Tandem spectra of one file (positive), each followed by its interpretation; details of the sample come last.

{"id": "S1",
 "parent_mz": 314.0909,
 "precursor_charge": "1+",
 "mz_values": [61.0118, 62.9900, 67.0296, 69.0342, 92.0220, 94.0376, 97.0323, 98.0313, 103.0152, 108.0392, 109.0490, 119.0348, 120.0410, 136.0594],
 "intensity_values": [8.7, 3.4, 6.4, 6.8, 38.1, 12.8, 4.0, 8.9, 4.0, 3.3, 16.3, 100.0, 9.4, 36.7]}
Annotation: Ion C11H16N5O4S+, likely [M+H]+ of C11H15N5O4S; structure open. Observed at 0.4 min.
Peak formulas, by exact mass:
  61.0118 = C2H5S+
  67.0296 = C3H3N2+
  69.0342 = C4H5O+
  136.0594 = C4H10NO4+
Structure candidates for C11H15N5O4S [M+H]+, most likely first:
  5'-Deoxy-5'-(methylsulfinyl)adenosine, C[S+]([O-])CC1OC(n2cnc3c(N)ncnc32)C(O)C1O, p=21%
  not listed, p=79%

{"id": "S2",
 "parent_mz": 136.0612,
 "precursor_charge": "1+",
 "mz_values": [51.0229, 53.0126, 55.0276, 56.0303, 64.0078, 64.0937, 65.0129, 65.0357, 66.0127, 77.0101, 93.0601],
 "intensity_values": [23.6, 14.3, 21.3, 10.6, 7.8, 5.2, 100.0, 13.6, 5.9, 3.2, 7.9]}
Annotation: The ion is C5H6N5+. Observed at 0.5 min.
Peak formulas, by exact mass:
  53.0126 = C2HN2+ loss of C3H5N3
  55.0276 = C2H3N2+ loss of C3H3N3
  65.0129 = C3HN2+ loss of C2H5N3

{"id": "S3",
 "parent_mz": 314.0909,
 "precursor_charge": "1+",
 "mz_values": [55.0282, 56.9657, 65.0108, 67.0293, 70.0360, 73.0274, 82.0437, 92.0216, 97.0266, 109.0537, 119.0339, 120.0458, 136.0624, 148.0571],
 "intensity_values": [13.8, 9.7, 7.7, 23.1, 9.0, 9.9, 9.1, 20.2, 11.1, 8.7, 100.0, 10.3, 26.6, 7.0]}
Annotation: Ion C11H16N5O4S+, likely [M+H]+ of C11H15N5O4S; structure open. Observed at 0.4 min.
Peak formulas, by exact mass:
  55.0282 = C2H3N2+
  67.0293 = C3H3N2+
  73.0274 = C3H5O2+
  136.0624 = C5H6N5+
Structure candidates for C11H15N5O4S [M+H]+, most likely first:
  5'-Deoxy-5'-(methylsulfinyl)adenosine, C[S+]([O-])CC1OC(n2cnc3c(N)ncnc32)C(O)C1O, p=21%
  not listed, p=79%

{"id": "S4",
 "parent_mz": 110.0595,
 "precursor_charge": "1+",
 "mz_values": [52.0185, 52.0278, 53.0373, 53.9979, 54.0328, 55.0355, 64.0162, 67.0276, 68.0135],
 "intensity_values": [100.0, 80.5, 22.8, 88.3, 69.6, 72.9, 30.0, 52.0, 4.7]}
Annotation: The ion is C6H8NO+. Observed at 0.5 min.
Peak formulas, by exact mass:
  52.0185 = C3H2N+ loss of C3H6O
  53.0373 = C4H5+ loss of C2H3NO
  53.9979 = C2NO+ loss of C4H8
  54.0328 = C3H4N+ loss of C3H4O
  68.0135 = C3H2NO+ loss of C3H6

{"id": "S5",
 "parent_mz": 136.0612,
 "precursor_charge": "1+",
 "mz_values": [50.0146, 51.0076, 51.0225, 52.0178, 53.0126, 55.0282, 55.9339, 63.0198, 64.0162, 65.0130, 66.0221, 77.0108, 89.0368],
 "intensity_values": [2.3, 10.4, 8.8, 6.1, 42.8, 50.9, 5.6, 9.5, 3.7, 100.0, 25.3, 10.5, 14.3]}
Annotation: The ion is C5H6N5+. Likely class: Imidazopyrimidines. Observed at 0.5 min.
Peak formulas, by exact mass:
  52.0178 = C3H2N+ loss of C2H4N4
  53.0126 = C2HN2+ loss of C3H5N3
  55.0282 = C2H3N2+ loss of C3H3N3
  65.0130 = C3HN2+ loss of C2H5N3

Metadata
Organism or sample type: Antarctic bacteria
MS platform: Agilent QTOF
Sample: medium: ISP2
Dataset: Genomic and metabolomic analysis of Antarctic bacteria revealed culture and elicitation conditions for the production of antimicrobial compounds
